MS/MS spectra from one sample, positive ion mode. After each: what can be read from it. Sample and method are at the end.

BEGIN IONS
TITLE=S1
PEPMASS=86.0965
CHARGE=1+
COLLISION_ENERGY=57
53.0026 6
56.0498 10 C3H6N+ loss of C2H6
57.0577 14
58.0655 10 C3H8N+ loss of C2H4
69.0341 9
69.0701 39 C5H9+ loss of NH3
70.0654 7 C4H8N+ loss of CH4
71.0732 6
86.0965 100 precursor
END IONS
Ion formula C5H12N+; adduct and structure open. Confidence 1.00. Retention 4.3 min.

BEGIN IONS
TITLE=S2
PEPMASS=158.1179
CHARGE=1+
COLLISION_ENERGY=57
50.0154 5
51.0233 14 C4H3+ loss of C4H13NO2
53.0389 71 C4H5+ loss of C4H11NO2
55.0182 4
56.0498 3
77.0387 20 C6H5+ loss of C2H11NO2
79.9802 3
81.0336 8 C5H5O+ loss of C3H11NO
86.0965 3
95.0493 100 C6H7O+ loss of C2H9NO
96.0526 3
102.0552 2
105.0449 36
112.1122 8 C7H14N+ loss of CH2O2
141.0007 50
END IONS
Ion formula C8H16NO2+; adduct and structure open. Confidence 0.98. Retention 4.4 min.

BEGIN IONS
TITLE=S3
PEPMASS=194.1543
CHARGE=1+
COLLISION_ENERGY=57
53.0388 1 C4H5+ loss of C8H15NO
55.0183 1 C3H3O+ loss of C9H17N
55.0545 2 C4H7+ loss of C8H13NO
56.0498 1 C3H6N+ loss of C9H14O
67.0545 4 C5H7+ loss of C7H13NO
69.0700 1 C5H9+ loss of C7H11NO
70.0654 5 C4H8N+ loss of C8H12O
79.0545 4 C6H7+ loss of C6H13NO
81.0701 4 C6H9+ loss of C6H11NO
84.0448 2 C4H6NO+ loss of C8H14
84.0809 2 C5H10N+ loss of C7H10O
91.0545 2 C7H7+ loss of C5H13NO
93.0699 2 C7H9+ loss of C5H11NO
95.0490 1 C6H7O+ loss of C6H13N
95.0856 2 C7H11+ loss of C5H9NO
96.0809 1 C6H10N+ loss of C6H10O
98.0603 3 C5H8NO+ loss of C7H12
105.0705 1 C8H9+ loss of C4H11NO
107.0855 1 C8H11+ loss of C4H9NO
110.0965 1 C7H12N+ loss of C5H8O
176.1437 1 C12H18N+ loss of H2O
194.1544 100 precursor
END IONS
Likely formula C12H19NO ([M+H]+, ion C12H20NO+). Confidence 0.86. Retention 4.4 min.
Candidates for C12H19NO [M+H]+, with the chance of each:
- 1-azatricyclo[7.3.1.05,13]tridecan-2-one, O=C1CCC2CCCC3CCCN1C32, p=0.15
- 4-methyl-9-azatricyclo[7.3.0.03,5]dodecan-8-one, CC1C2CCC(=O)N3CCCC3CC12, p=0.06
- C=CCC1CCCC(=O)N2CCCC12, p=0.05
- not listed, p=0.74

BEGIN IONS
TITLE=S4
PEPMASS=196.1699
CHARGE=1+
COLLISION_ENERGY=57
53.0389 1 C4H5+ loss of C8H17NO
55.0182 1 C3H3O+ loss of C9H19N
55.0545 7 C4H7+ loss of C8H15NO
56.0497 1 C3H6N+ loss of C9H16O
65.0388 1 C5H5+ loss of C7H17NO
67.0544 6 C5H7+ loss of C7H15NO
69.0701 3 C5H9+ loss of C7H13NO
70.0652 1 C4H8N+ loss of C8H14O
79.0543 3 C6H7+ loss of C6H15NO
81.0700 5 C6H9+ loss of C6H13NO
83.0857 2 C6H11+ loss of C6H11NO
84.0446 4 C4H6NO+ loss of C8H16
84.0808 1 C5H10N+ loss of C7H12O
91.0544 2 C7H7+ loss of C5H15NO
93.0699 1 C7H9+ loss of C5H13NO
95.0856 5 C7H11+ loss of C5H11NO
105.0703 1 C8H9+ loss of C4H13NO
109.1017 1 C8H13+ loss of C4H9NO
119.0857 1 C9H11+ loss of C3H11NO
149.1329 1 C11H17+ loss of CH5NO
178.1588 1 C12H20N+ loss of H2O
196.1700 100 precursor
END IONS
Likely formula C12H21NO ([M+H]+, ion C12H22NO+). Confidence 0.75. Retention 4.4 min.
Candidates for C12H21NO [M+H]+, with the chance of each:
- 5-[(E)-oct-1-enyl]pyrrolidin-2-one, CCCCCCC=CC1CCC(=O)N1, p=0.16
- not listed, p=0.84

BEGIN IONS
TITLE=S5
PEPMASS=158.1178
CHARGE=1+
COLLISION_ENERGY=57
50.0154 5
51.0233 14 C4H3+ loss of C4H13NO2
53.0389 72 C4H5+ loss of C4H11NO2
55.0182 3
56.0498 4
77.0387 18 C6H5+ loss of C2H11NO2
79.9802 3
81.0337 7 C5H5O+ loss of C3H11NO
86.0965 3
95.0493 100 C6H7O+ loss of C2H9NO
96.0527 2
102.0552 2
105.0449 37
112.1123 8 C7H14N+ loss of CH2O2
141.0007 41
END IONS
Ion formula C8H16NO2+; adduct and structure open. Confidence 0.98. Retention 4.4 min.

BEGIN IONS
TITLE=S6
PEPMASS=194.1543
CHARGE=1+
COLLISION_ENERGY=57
53.0389 1 C4H5+ loss of C8H15NO
55.0181 1 C3H3O+ loss of C9H17N
55.0545 2 C4H7+ loss of C8H13NO
56.0498 1 C3H6N+ loss of C9H14O
67.0544 5 C5H7+ loss of C7H13NO
69.0699 1 C5H9+ loss of C7H11NO
70.0653 4 C4H8N+ loss of C8H12O
79.0544 4 C6H7+ loss of C6H13NO
81.0700 4 C6H9+ loss of C6H11NO
84.0445 2 C4H6NO+ loss of C8H14
84.0809 2 C5H10N+ loss of C7H10O
91.0543 2 C7H7+ loss of C5H13NO
93.0698 2 C7H9+ loss of C5H11NO
95.0493 1 C6H7O+ loss of C6H13N
95.0857 2 C7H11+ loss of C5H9NO
96.0809 1 C6H10N+ loss of C6H10O
98.0603 2 C5H8NO+ loss of C7H12
98.0965 1 C6H12N+ loss of C6H8O
105.0701 1 C8H9+ loss of C4H11NO
107.0856 1 C8H11+ loss of C4H9NO
176.1439 1 C12H18N+ loss of H2O
194.1543 100 precursor
END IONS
Likely formula C12H19NO ([M+H]+, ion C12H20NO+). Confidence 0.86. Retention 4.5 min.
Candidates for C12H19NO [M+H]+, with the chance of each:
- 1-azatricyclo[7.3.1.05,13]tridecan-2-one, O=C1CCC2CCCC3CCCN1C32, p=0.15
- 4-methyl-9-azatricyclo[7.3.0.03,5]dodecan-8-one, CC1C2CCC(=O)N3CCCC3CC12, p=0.06
- C=CCC1CCCC(=O)N2CCCC12, p=0.05
- not listed, p=0.74

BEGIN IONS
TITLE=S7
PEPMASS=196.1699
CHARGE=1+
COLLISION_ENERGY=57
55.0182 1 C3H3O+ loss of C9H19N
55.0546 7 C4H7+ loss of C8H15NO
56.0499 1 C3H6N+ loss of C9H16O
67.0545 8 C5H7+ loss of C7H15NO
69.0701 3 C5H9+ loss of C7H13NO
70.0652 2 C4H8N+ loss of C8H14O
79.0545 3 C6H7+ loss of C6H15NO
81.0701 7 C6H9+ loss of C6H13NO
83.0855 1 C6H11+ loss of C6H11NO
84.0446 5 C4H6NO+ loss of C8H16
84.0808 1 C5H10N+ loss of C7H12O
85.0650 1 C5H9O+ loss of C7H13N
91.0543 2 C7H7+ loss of C5H15NO
93.0701 2 C7H9+ loss of C5H13NO
95.0857 6 C7H11+ loss of C5H11NO
97.0650 1 C6H9O+ loss of C6H13N
98.0602 1 C5H8NO+ loss of C7H14
105.0702 1 C8H9+ loss of C4H13NO
119.0857 1 C9H11+ loss of C3H11NO
149.1326 1 C11H17+ loss of CH5NO
178.1597 1 C12H20N+ loss of H2O
196.1700 100 precursor
END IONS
Likely formula C12H21NO ([M+H]+, ion C12H22NO+). Confidence 0.74. Retention 4.5 min.
Candidates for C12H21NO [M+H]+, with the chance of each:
- 5-[(E)-oct-1-enyl]pyrrolidin-2-one, CCCCCCC=CC1CCC(=O)N1, p=0.16
- not listed, p=0.84

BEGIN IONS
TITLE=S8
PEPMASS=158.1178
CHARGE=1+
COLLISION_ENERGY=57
50.0154 6
51.0233 13 C4H3+ loss of C4H13NO2
53.0389 71 C4H5+ loss of C4H11NO2
55.0181 3
56.0498 4
77.0387 19 C6H5+ loss of C2H11NO2
79.9801 3
81.0336 8 C5H5O+ loss of C3H11NO
86.0965 3
95.0493 100 C6H7O+ loss of C2H9NO
96.0528 2
105.0449 38
112.1122 6 C7H14N+ loss of CH2O2
141.0007 43
END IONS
Ion formula C8H16NO2+; adduct and structure open. Confidence 0.98. Retention 4.5 min.

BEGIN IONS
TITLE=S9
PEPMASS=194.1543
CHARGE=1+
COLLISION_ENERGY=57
53.0388 1 C4H5+ loss of C8H15NO
55.0181 1 C3H3O+ loss of C9H17N
55.0547 1 C4H7+ loss of C8H13NO
56.0496 1 C3H6N+ loss of C9H14O
67.0544 3 C5H7+ loss of C7H13NO
69.0698 1 C5H9+ loss of C7H11NO
70.0653 4 C4H8N+ loss of C8H12O
79.0544 3 C6H7+ loss of C6H13NO
81.0700 3 C6H9+ loss of C6H11NO
84.0445 2 C4H6NO+ loss of C8H14
84.0809 1 C5H10N+ loss of C7H10O
91.0543 2 C7H7+ loss of C5H13NO
93.0700 2 C7H9+ loss of C5H11NO
95.0490 1 C6H7O+ loss of C6H13N
95.0856 1 C7H11+ loss of C5H9NO
96.0808 1 C6H10N+ loss of C6H10O
98.0601 2 C5H8NO+ loss of C7H12
98.0961 1 C6H12N+ loss of C6H8O
107.0854 1 C8H11+ loss of C4H9NO
110.0965 1 C7H12N+ loss of C5H8O
192.1375 1
194.1542 100 precursor
END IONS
Likely formula C12H19NO ([M+H]+, ion C12H20NO+). Confidence 0.86. Retention 4.5 min.
Candidates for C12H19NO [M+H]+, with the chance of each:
- 1-azatricyclo[7.3.1.05,13]tridecan-2-one, O=C1CCC2CCCC3CCCN1C32, p=0.15
- 4-methyl-9-azatricyclo[7.3.0.03,5]dodecan-8-one, CC1C2CCC(=O)N3CCCC3CC12, p=0.06
- C=CCC1CCCC(=O)N2CCCC12, p=0.05
- not listed, p=0.74

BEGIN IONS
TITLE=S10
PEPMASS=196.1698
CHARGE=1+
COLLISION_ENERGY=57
53.0388 1 C4H5+ loss of C8H17NO
55.0181 1 C3H3O+ loss of C9H19N
55.0546 6 C4H7+ loss of C8H15NO
56.0498 1 C3H6N+ loss of C9H16O
67.0544 6 C5H7+ loss of C7H15NO
69.0701 3 C5H9+ loss of C7H13NO
70.0654 1 C4H8N+ loss of C8H14O
79.0544 3 C6H7+ loss of C6H15NO
81.0701 5 C6H9+ loss of C6H13NO
83.0857 1 C6H11+ loss of C6H11NO
84.0446 4 C4H6NO+ loss of C8H16
84.0810 1 C5H10N+ loss of C7H12O
91.0545 1 C7H7+ loss of C5H15NO
93.0700 1 C7H9+ loss of C5H13NO
95.0857 5 C7H11+ loss of C5H11NO
97.0649 1 C6H9O+ loss of C6H13N
105.0701 1 C8H9+ loss of C4H13NO
107.0860 1 C8H11+ loss of C4H11NO
119.0856 1 C9H11+ loss of C3H11NO
161.1329 1 C12H17+ loss of H2O + NH3
178.1592 1 C12H20N+ loss of H2O
196.1699 100 precursor
END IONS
Likely formula C12H21NO ([M+H]+, ion C12H22NO+). Confidence 0.74. Retention 4.6 min.
Candidates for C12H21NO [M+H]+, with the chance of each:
- 5-[(E)-oct-1-enyl]pyrrolidin-2-one, CCCCCCC=CC1CCC(=O)N1, p=0.16
- not listed, p=0.84

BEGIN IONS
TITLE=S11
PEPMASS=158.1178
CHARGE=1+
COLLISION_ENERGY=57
50.0154 5
51.0232 12 C4H3+ loss of C4H13NO2
53.0389 67 C4H5+ loss of C4H11NO2
55.0181 3
56.0497 4
77.0387 18 C6H5+ loss of C2H11NO2
79.9802 2
81.0336 7 C5H5O+ loss of C3H11NO
86.0966 3
95.0493 100 C6H7O+ loss of C2H9NO
96.0528 2
102.0551 2
105.0449 36
112.1122 7 C7H14N+ loss of CH2O2
118.0653 2
141.0007 45
END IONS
Ion formula C8H16NO2+; adduct and structure open. Confidence 0.98. Retention 4.6 min.

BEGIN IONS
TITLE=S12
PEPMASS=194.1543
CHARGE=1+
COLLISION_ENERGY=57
53.0388 1 C4H5+ loss of C8H15NO
55.0181 1 C3H3O+ loss of C9H17N
55.0546 2 C4H7+ loss of C8H13NO
56.0497 1 C3H6N+ loss of C9H14O
67.0544 4 C5H7+ loss of C7H13NO
69.0699 1 C5H9+ loss of C7H11NO
70.0653 4 C4H8N+ loss of C8H12O
79.0543 3 C6H7+ loss of C6H13NO
81.0700 4 C6H9+ loss of C6H11NO
84.0446 2 C4H6NO+ loss of C8H14
84.0808 2 C5H10N+ loss of C7H10O
91.0543 2 C7H7+ loss of C5H13NO
93.0699 2 C7H9+ loss of C5H11NO
95.0490 1 C6H7O+ loss of C6H13N
95.0859 1 C7H11+ loss of C5H9NO
96.0808 1 C6H10N+ loss of C6H10O
98.0602 2 C5H8NO+ loss of C7H12
98.0964 1 C6H12N+ loss of C6H8O
107.0855 1 C8H11+ loss of C4H9NO
176.1434 1 C12H18N+ loss of H2O
188.9245 1
194.1542 100 precursor
END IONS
Likely formula C12H19NO ([M+H]+, ion C12H20NO+). Confidence 0.86. Retention 4.6 min.
Candidates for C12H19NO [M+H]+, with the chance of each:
- 1-azatricyclo[7.3.1.05,13]tridecan-2-one, O=C1CCC2CCCC3CCCN1C32, p=0.15
- 4-methyl-9-azatricyclo[7.3.0.03,5]dodecan-8-one, CC1C2CCC(=O)N3CCCC3CC12, p=0.06
- C=CCC1CCCC(=O)N2CCCC12, p=0.05
- not listed, p=0.74

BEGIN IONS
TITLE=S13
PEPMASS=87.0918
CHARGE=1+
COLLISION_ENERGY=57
59.0606 3 C2H7N2+ loss of C2H4
70.0653 42 C4H8N+ loss of NH3
87.0918 100 precursor
END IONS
Likely formula C4H10N2 ([M+H]+, ion C4H11N2+). Confidence 0.80. Retention 4.6 min.

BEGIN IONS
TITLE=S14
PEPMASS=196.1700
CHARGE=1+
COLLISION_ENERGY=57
53.0388 1 C4H5+ loss of C8H17NO
55.0181 1 C3H3O+ loss of C9H19N
55.0545 6 C4H7+ loss of C8H15NO
56.0497 1 C3H6N+ loss of C9H16O
65.0388 1 C5H5+ loss of C7H17NO
67.0544 7 C5H7+ loss of C7H15NO
69.0700 3 C5H9+ loss of C7H13NO
70.0654 1 C4H8N+ loss of C8H14O
79.0544 3 C6H7+ loss of C6H15NO
81.0700 6 C6H9+ loss of C6H13NO
83.0855 1 C6H11+ loss of C6H11NO
84.0445 4 C4H6NO+ loss of C8H16
84.0807 1 C5H10N+ loss of C7H12O
91.0545 1 C7H7+ loss of C5H15NO
93.0697 1 C7H9+ loss of C5H13NO
95.0857 5 C7H11+ loss of C5H11NO
105.0698 1 C8H9+ loss of C4H13NO
119.0857 1 C9H11+ loss of C3H11NO
133.1015 1 C10H13+ loss of C2H9NO
161.1325 1 C12H17+ loss of H2O + NH3
178.1591 1 C12H20N+ loss of H2O
196.1699 100 precursor
END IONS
Likely formula C12H21NO ([M+H]+, ion C12H22NO+). Confidence 0.74. Retention 4.6 min.
Candidates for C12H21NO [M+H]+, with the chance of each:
- 5-[(E)-oct-1-enyl]pyrrolidin-2-one, CCCCCCC=CC1CCC(=O)N1, p=0.16
- not listed, p=0.84

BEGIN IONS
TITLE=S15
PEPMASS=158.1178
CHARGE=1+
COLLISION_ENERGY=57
50.0155 6
51.0233 13 C4H3+ loss of C4H13NO2
53.0389 68 C4H5+ loss of C4H11NO2
55.0182 4
56.0497 4
77.0387 19 C6H5+ loss of C2H11NO2
79.9802 3
81.0336 7 C5H5O+ loss of C3H11NO
86.0966 3
95.0493 100 C6H7O+ loss of C2H9NO
96.0527 2
105.0449 36
112.1123 7 C7H14N+ loss of CH2O2
141.0007 45
END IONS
Ion formula C8H16NO2+; adduct and structure open. Confidence 0.98. Retention 4.7 min.

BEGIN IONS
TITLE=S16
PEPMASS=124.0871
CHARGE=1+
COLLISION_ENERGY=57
66.0342 3 C4H4N+ loss of C2H6N2
83.0606 18 C4H7N2+ loss of C2H3N
84.0446 2
96.0445 1
107.0605 3 C6H7N2+ loss of NH3
124.0872 100 precursor
END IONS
Ion formula C6H10N3+; adduct and structure open. Confidence 1.00. Retention 4.7 min.

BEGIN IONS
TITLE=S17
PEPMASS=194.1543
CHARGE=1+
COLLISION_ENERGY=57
53.0389 1 C4H5+ loss of C8H15NO
55.0181 1 C3H3O+ loss of C9H17N
55.0545 2 C4H7+ loss of C8H13NO
56.0499 1 C3H6N+ loss of C9H14O
65.0388 1 C5H5+ loss of C7H15NO
67.0544 4 C5H7+ loss of C7H13NO
69.0699 1 C5H9+ loss of C7H11NO
70.0653 4 C4H8N+ loss of C8H12O
79.0544 3 C6H7+ loss of C6H13NO
81.0700 3 C6H9+ loss of C6H11NO
84.0445 2 C4H6NO+ loss of C8H14
84.0810 2 C5H10N+ loss of C7H10O
91.0543 1 C7H7+ loss of C5H13NO
93.0701 2 C7H9+ loss of C5H11NO
95.0492 1 C6H7O+ loss of C6H13N
95.0858 1 C7H11+ loss of C5H9NO
96.0812 1 C6H10N+ loss of C6H10O
98.0600 2 C5H8NO+ loss of C7H12
138.0912 1 C8H12NO+ loss of C4H8
176.1436 1 C12H18N+ loss of H2O
188.9244 1
194.1542 100 precursor
END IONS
Likely formula C12H19NO ([M+H]+, ion C12H20NO+). Confidence 0.86. Retention 4.7 min.
Candidates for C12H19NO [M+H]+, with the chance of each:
- 1-azatricyclo[7.3.1.05,13]tridecan-2-one, O=C1CCC2CCCC3CCCN1C32, p=0.15
- 4-methyl-9-azatricyclo[7.3.0.03,5]dodecan-8-one, CC1C2CCC(=O)N3CCCC3CC12, p=0.06
- C=CCC1CCCC(=O)N2CCCC12, p=0.05
- not listed, p=0.74

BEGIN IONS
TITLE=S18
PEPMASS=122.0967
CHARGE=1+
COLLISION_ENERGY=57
79.0542 10 C6H7+ loss of C2H5N
94.0652 9 C6H8N+ loss of C2H4
105.0700 17 C8H9+ loss of NH3
106.0652 7 C7H8N+ loss of CH4
122.0966 100 precursor
END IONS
Likely formula C8H11N ([M+H]+, ion C8H12N+). Confidence 0.94. Retention 4.7 min.
Candidates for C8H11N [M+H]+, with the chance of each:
- Phenethylamine, NCCc1ccccc1, p=0.27
- 2-Ethylaniline, CCc1ccccc1N, p=0.05
- not listed, p=0.68

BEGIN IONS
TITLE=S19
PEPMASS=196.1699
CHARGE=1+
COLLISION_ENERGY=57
53.0389 1 C4H5+ loss of C8H17NO
55.0181 1 C3H3O+ loss of C9H19N
55.0545 8 C4H7+ loss of C8H15NO
56.0499 1 C3H6N+ loss of C9H16O
65.0386 1 C5H5+ loss of C7H17NO
67.0544 8 C5H7+ loss of C7H15NO
69.0700 3 C5H9+ loss of C7H13NO
70.0652 1 C4H8N+ loss of C8H14O
79.0544 3 C6H7+ loss of C6H15NO
81.0701 5 C6H9+ loss of C6H13NO
83.0857 2 C6H11+ loss of C6H11NO
84.0446 5 C4H6NO+ loss of C8H16
84.0809 1 C5H10N+ loss of C7H12O
91.0544 2 C7H7+ loss of C5H15NO
93.0701 2 C7H9+ loss of C5H13NO
95.0858 5 C7H11+ loss of C5H11NO
97.0648 1 C6H9O+ loss of C6H13N
98.0600 1 C5H8NO+ loss of C7H14
105.0699 1 C8H9+ loss of C4H13NO
119.0858 1 C9H11+ loss of C3H11NO
161.1325 1 C12H17+ loss of H2O + NH3
196.1699 100 precursor
END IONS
Likely formula C12H21NO ([M+H]+, ion C12H22NO+). Confidence 0.74. Retention 4.7 min.
Candidates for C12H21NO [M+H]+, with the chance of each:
- 5-[(E)-oct-1-enyl]pyrrolidin-2-one, CCCCCCC=CC1CCC(=O)N1, p=0.16
- not listed, p=0.84

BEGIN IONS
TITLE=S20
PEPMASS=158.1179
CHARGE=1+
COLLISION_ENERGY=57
50.0155 5
51.0233 12 C4H3+ loss of C4H13NO2
53.0389 66 C4H5+ loss of C4H11NO2
55.0182 3
56.0498 3
77.0387 17 C6H5+ loss of C2H11NO2
79.9802 3
81.0337 7 C5H5O+ loss of C3H11NO
86.0965 2
95.0493 100 C6H7O+ loss of C2H9NO
96.0526 3
105.0449 37
112.1122 5 C7H14N+ loss of CH2O2
141.0007 44
END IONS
Ion formula C8H16NO2+; adduct and structure open. Confidence 0.98. Retention 4.7 min.

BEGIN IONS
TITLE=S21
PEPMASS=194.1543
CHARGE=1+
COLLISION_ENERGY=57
55.0181 1 C3H3O+ loss of C9H17N
55.0546 1 C4H7+ loss of C8H13NO
56.0497 1 C3H6N+ loss of C9H14O
67.0544 3 C5H7+ loss of C7H13NO
70.0653 4 C4H8N+ loss of C8H12O
79.0543 3 C6H7+ loss of C6H13NO
81.0701 3 C6H9+ loss of C6H11NO
84.0445 2 C4H6NO+ loss of C8H14
84.0809 2 C5H10N+ loss of C7H10O
91.0544 2 C7H7+ loss of C5H13NO
93.0701 2 C7H9+ loss of C5H11NO
95.0490 1 C6H7O+ loss of C6H13N
95.0858 1 C7H11+ loss of C5H9NO
96.0808 1 C6H10N+ loss of C6H10O
98.0602 2 C5H8NO+ loss of C7H12
107.0858 1 C8H11+ loss of C4H9NO
110.0967 1 C7H12N+ loss of C5H8O
135.1169 1 C10H15+ loss of C2H5NO
176.1441 1 C12H18N+ loss of H2O
188.9245 1
194.1543 100 precursor
END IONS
Likely formula C12H19NO ([M+H]+, ion C12H20NO+). Confidence 0.86. Retention 4.8 min.
Candidates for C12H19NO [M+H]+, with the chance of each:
- 1-azatricyclo[7.3.1.05,13]tridecan-2-one, O=C1CCC2CCCC3CCCN1C32, p=0.15
- 4-methyl-9-azatricyclo[7.3.0.03,5]dodecan-8-one, CC1C2CCC(=O)N3CCCC3CC12, p=0.06
- C=CCC1CCCC(=O)N2CCCC12, p=0.05
- not listed, p=0.74

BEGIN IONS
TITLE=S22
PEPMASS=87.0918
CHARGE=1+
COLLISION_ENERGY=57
59.0606 4 C2H7N2+ loss of C2H4
70.0653 45 C4H8N+ loss of NH3
87.0919 100 precursor
END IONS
Likely formula C4H10N2 ([M+H]+, ion C4H11N2+). Confidence 0.95. Retention 4.8 min.
Candidates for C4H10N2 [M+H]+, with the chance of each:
- Piperazine, C1CNCCN1, p=0.35
- pyrrolidin-3-amine, NC1CCNC1, p=0.20
- not listed, p=0.45

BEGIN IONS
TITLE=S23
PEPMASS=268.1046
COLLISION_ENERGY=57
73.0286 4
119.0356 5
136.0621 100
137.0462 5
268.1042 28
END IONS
Unassigned. Retention 4.8 min.

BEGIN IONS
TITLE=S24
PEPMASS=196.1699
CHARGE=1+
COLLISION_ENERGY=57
53.0388 1 C4H5+ loss of C8H17NO
55.0181 1 C3H3O+ loss of C9H19N
55.0545 7 C4H7+ loss of C8H15NO
56.0498 1 C3H6N+ loss of C9H16O
65.0389 1 C5H5+ loss of C7H17NO
67.0544 6 C5H7+ loss of C7H15NO
69.0701 2 C5H9+ loss of C7H13NO
70.0654 1 C4H8N+ loss of C8H14O
79.0544 3 C6H7+ loss of C6H15NO
81.0701 5 C6H9+ loss of C6H13NO
83.0855 1 C6H11+ loss of C6H11NO
84.0445 4 C4H6NO+ loss of C8H16
84.0808 1 C5H10N+ loss of C7H12O
91.0547 1 C7H7+ loss of C5H15NO
93.0700 1 C7H9+ loss of C5H13NO
95.0857 5 C7H11+ loss of C5H11NO
98.0961 1 C6H12N+ loss of C6H10O
119.0856 1 C9H11+ loss of C3H11NO
133.1015 1 C10H13+ loss of C2H9NO
161.1327 1 C12H17+ loss of H2O + NH3
178.1590 1 C12H20N+ loss of H2O
196.1699 100 precursor
END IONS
Likely formula C12H21NO ([M+H]+, ion C12H22NO+). Confidence 0.75. Retention 4.8 min.
Candidates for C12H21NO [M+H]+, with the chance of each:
- 5-[(E)-oct-1-enyl]pyrrolidin-2-one, CCCCCCC=CC1CCC(=O)N1, p=0.16
- not listed, p=0.84

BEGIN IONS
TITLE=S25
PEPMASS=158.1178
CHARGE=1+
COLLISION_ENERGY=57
50.0154 5
51.0233 13 C4H3+ loss of C4H13NO2
53.0389 65 C4H5+ loss of C4H11NO2
55.0182 4
56.0497 3
77.0387 17 C6H5+ loss of C2H11NO2
79.9802 3
81.0337 8 C5H5O+ loss of C3H11NO
86.0966 3
95.0493 100 C6H7O+ loss of C2H9NO
96.0525 2
102.0551 2
105.0449 37
112.1123 8 C7H14N+ loss of CH2O2
141.0007 49
END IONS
Ion formula C8H16NO2+; adduct and structure open. Confidence 0.98. Retention 4.8 min.

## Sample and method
Source given for the study: Eggerthella lenta
Mass spectrometer: Thermo Q Exactive HF hybrid Orbitrap
Sample metadata: strain: 2243; time: 56; chromatography: HILIC; ACQUITY UPLC BEH Amide (150 x 2.1mm,1.7um); arg group: HR; sample: HR_2243_TP4i_1
Project: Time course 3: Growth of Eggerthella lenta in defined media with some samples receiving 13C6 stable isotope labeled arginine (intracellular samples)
